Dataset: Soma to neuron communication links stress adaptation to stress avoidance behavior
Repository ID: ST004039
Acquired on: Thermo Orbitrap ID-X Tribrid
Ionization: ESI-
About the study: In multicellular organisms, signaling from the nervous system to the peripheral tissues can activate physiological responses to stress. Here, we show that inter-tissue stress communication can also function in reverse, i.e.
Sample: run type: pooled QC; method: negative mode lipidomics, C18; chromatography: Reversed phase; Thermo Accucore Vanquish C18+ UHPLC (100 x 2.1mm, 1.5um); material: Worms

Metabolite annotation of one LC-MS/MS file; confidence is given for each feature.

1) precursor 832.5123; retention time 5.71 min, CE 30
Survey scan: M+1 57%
168.0435 : 111 [C4H11NO4P-]
224.0709 : 41 [C14H10NO2-]
239.1945 : 27
249.1857 : 999 [C16H25O2-]
250.1894 : 43
251.1109 : 31
257.2288 : 84
273.1855 : 36
275.2020 : 130 [C18H27O2-]
277.2190 : 62
301.2171 : 719 [C20H29O2-]
302.2191 : 47
458.9751 : 31
474.2650 : 81
484.8561 : 28
498.3292 : 29
526.2925 : 44 [C27H45NO7P-]
758.4757 : 226 [C43H69NO8P- (loss of C3H6O2)]
783.7859 : 31
Result: Level 3: PC 16:3_20:5 | C44H72NO8P | [M+CH3COO]-. Chain lengths come from the fragments; sn-positions and double-bond positions are open.

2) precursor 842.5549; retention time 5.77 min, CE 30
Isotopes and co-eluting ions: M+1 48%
154.0982 : 125
267.2339 : 503 [C17H31O2-]
293.2131 : 999 [C18H29O3-]
307.2304 : 200 [C22H29N-•]
392.3954 : 128
409.9113 : 135
768.5158 : 508
Result: The ion is C45H81NO11P-.

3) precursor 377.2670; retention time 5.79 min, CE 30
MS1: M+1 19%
59.0137 : 97 [C2H3O2-]
295.2643 : 999 [C19H35O2- (loss of C2H3NaO2)]
377.2672 : 174 [precursor]
Result: The ion is C21H38NaO4-. Another ion of the same compound would help confirm this.

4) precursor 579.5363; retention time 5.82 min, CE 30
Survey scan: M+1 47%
61.9885 : 130
86.9887 : 87
142.1670 : 93
185.9127 : 92
283.2647 : 642 [C18H35O2-]
295.2643 : 999 [C19H35O2-]
Result: The ion is C37H71O4-.

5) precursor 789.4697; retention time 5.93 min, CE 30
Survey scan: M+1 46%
152.9961 : 222 [C3H6O5P-]
158.9734 : 110
257.2288 : 217
277.2174 : 744 [C18H29O2-]
301.2167 : 999 [C20H29O2-]
789.4753 : 377 [precursor]
Result: [M-H]- of PG 18:3_20:5, C44H71O10P (rule-based lipid annotation). Double-bond positions are not determined.

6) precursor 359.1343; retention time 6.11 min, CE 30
59.0138 : 999 [C2H3O2-]
60.9242 : 112
87.0089 : 119 [C3H3O3-]
Result: The ion is C16H23O9-.

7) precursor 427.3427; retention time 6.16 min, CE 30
59.0139 : 242 [C2H3O2-]
75.0085 : 999 [C2H3O3-]
117.1131 : 161
121.0292 : 204 [C7H5O2-]
148.1747 : 129
351.3269 : 556 [C23H43O2- (loss of C2H4O3)]
Result: The ion is C25H47O5-. Another ion of the same compound would help confirm this.

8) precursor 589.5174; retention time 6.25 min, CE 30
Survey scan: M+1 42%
283.2644 : 999 [C18H35O2-]
284.2687 : 46
589.5187 : 363 [precursor]
Result: The ion is C36H70NaO4-. Another ion of the same compound would help confirm this.

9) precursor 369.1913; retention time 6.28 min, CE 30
59.0138 : 299 [C2H3O2-]
61.9883 : 289
99.0089 : 999 [C4H3O3-]
286.8635 : 266
Result: The ion is C19H29O7-.

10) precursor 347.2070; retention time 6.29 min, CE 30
59.0138 : 999 [C2H3O2-]
61.9882 : 294
73.0299 : 280 [C3H5O2-]
99.0457 : 234 [C5H7O2-]
196.1273 : 174
287.1137 : 184
Result: The ion is C17H31O7-.

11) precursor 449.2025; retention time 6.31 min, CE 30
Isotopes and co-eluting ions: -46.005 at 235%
59.0138 : 999 [C2H3O2-]
87.0088 : 614 [C3H3O3-]
97.0663 : 520 [C6H9O-]
141.8679 : 484
291.1739 : 505
Result: The ion is C20H33O11-. Another ion of the same compound would help confirm this.

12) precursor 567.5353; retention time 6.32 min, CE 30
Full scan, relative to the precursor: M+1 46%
283.2643 : 999 [C18H35O2-]
284.2660 : 52
Result: The ion is C36H71O4-.

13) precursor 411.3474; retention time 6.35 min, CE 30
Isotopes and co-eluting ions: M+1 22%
59.0138 : 999 [C2H3O2-]
83.9052 : 69
110.0713 : 82
120.8416 : 57
351.3274 : 122 [C23H43O2- (loss of C2H4O2)]
369.3371 : 630 [C23H45O3- (loss of C2H2O)]
411.3503 : 348 [precursor]
Result: The ion is C25H47O4-.

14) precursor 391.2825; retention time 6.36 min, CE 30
59.0138 : 999 [C2H3O2-]
99.0451 : 261 [C5H7O2-]
164.1287 : 209
309.2814 : 829
Result: The ion is C22H40NaO4-. Another ion of the same compound would help confirm this.

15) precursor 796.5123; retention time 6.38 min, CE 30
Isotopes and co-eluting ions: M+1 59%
122.1355 : 67
187.0743 : 66 [C5H16O5P-]
213.1859 : 614 [C13H25O2-]
239.2024 : 193 [C15H27O2-]
257.2272 : 170 [C19H29-]
275.2018 : 259 [C18H27O2-]
281.2513 : 187
301.2171 : 999 [C20H29O2-]
317.2138 : 127
351.9914 : 79
368.4328 : 66
438.2623 : 155 [C20H41NO7P-]
461.0226 : 63
722.4774 : 294 [C40H69NO8P- (loss of C3H6O2)]
Result: Fragments are those of a phosphatidylcholine. Mass fits PC 13:0_20:5, C41H72NO8P, as [M+CH3COO]-.

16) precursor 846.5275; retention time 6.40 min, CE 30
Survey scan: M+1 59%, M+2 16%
168.0431 : 147 [C4H11NO4P-]
203.1804 : 39
224.0692 : 115 [C7H15NO5P-]
243.2118 : 150 [C18H27-]
257.2276 : 184 [C19H29-]
263.2016 : 768 [C17H27O2-]
264.2052 : 57
269.2480 : 41 [C17H33O2-]
275.2016 : 91 [C18H27O2-]
277.2173 : 679 [C18H29O2-]
278.2213 : 41
287.2018 : 702 [C19H27O2-]
288.2052 : 48
289.2175 : 133 [C19H29O2-]
291.1968 : 51 [C18H27O3-]
295.2275 : 54 [C18H31O3-]
301.2173 : 999 [C20H29O2-]
302.2209 : 77
488.2786 : 101 [C24H43NO7P-]
502.2932 : 70 [C25H45NO7P-]
772.4922 : 411 [C44H71NO8P- (loss of C3H6O2)]
773.4956 : 85
Result: Lipid: PC 37:8 (C45H74NO8P, [M+CH3COO]-).

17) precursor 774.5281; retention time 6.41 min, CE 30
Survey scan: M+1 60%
171.1025 : 213 [C9H15O3-]
196.0353 : 222
281.2484 : 999 [C18H33O2-]
283.2642 : 446 [C18H35O2-]
291.1976 : 445 [C18H27O3-]
293.2120 : 460 [C18H29O3-]
295.2214 : 219
309.2100 : 264 [C21H27NO-•]
311.2242 : 434
392.7865 : 188
464.3156 : 296 [C23H47NO6P-]
560.0298 : 192
774.5308 : 426 [precursor]
Result: Formula only (level 4): C41H78NO10P, [M-H]-.

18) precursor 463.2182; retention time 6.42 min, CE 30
59.0139 : 286 [C2H3O2-]
61.9885 : 208
95.0504 : 166 [C6H7O-]
210.1592 : 147
217.0027 : 131
283.2638 : 999
315.7398 : 145
Result: The ion is C21H35O11-. Another ion of the same compound would help confirm this.

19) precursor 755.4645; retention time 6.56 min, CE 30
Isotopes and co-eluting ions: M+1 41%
110.9855 : 110 [CH4O4P-]
167.0120 : 51 [C4H8O5P-]
257.2286 : 109
293.2130 : 32
301.2173 : 537 [C20H29O2-]
301.2567 : 41
302.2195 : 39
303.1894 : 59
303.2328 : 999 [C20H31O2-]
304.2373 : 70
310.2039 : 26
312.2594 : 25
469.2356 : 37
471.2557 : 40
657.6776 : 24
755.4719 : 44 [precursor]
Result: C44H68O8P-; most likely C44H69O8P as [M-H]-. No structure assigned.
Structure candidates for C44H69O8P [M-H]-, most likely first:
- 15% CCC=CCC=CCC=CCC=CCC=CCCCC(=O)OC(COC(=O)CCCC=CCC=CCC=CCC=CCCCCC)COP(=O)(O)OC (in silico)
- 85% other

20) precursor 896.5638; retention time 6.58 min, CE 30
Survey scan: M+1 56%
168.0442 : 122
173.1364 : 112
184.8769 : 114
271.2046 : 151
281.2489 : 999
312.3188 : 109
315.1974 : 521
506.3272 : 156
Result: Unassigned.

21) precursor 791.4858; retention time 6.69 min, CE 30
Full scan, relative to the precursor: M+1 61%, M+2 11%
116.8737 : 115
152.9962 : 197 [C3H6O5P-]
166.0792 : 102 [C13H10-•]
257.2268 : 128 [C19H29-]
279.2335 : 553 [C18H31O2-]
301.2179 : 999 [C20H29O2-]
311.3745 : 101
339.7312 : 102
344.8079 : 106
403.4524 : 132
791.4893 : 417 [precursor]
Result: PG 18:2_20:5, C44H73O10P, [M-H]-; phosphatidylglycerol (or its isomer BMP) by its class-specific fragments.

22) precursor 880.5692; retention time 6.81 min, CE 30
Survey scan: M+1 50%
115.0403 : 407 [C5H7O3-]
149.0985 : 212
268.0462 : 212 [C11H10NO7-]
281.2488 : 999 [C18H33O2-]
299.2026 : 387 [C20H27O2-]
317.2116 : 567 [C20H29O3-]
547.0298 : 225
709.4631 : 228
806.5381 : 687
Result: C48H83NO11P-; most likely C46H80NO9P as [M+CH3COO]-. No structure assigned. Likely class: Glycerophospholipids.

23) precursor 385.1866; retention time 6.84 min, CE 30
53.9538 : 310
57.0348 : 350 [C3H5O-]
59.0139 : 999 [C2H3O2-]
113.0608 : 764 [C6H9O2-]
291.1851 : 321
309.0334 : 306
316.0755 : 319
Result: The ion is C19H29O8-.

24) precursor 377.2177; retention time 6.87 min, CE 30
57.0346 : 643 [C3H5O-]
59.0140 : 999 [C2H3O2-]
99.0455 : 460 [C5H7O2-]
194.0825 : 361
Result: The ion is C18H33O8-.

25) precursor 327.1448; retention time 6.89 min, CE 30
59.0136 : 999 [C2H3O2-]
87.0091 : 460 [C3H3O3-]
97.0666 : 441 [C6H9O-]
113.0606 : 509 [C6H9O2-]
309.2489 : 472
Result: The ion is C16H23O7-.
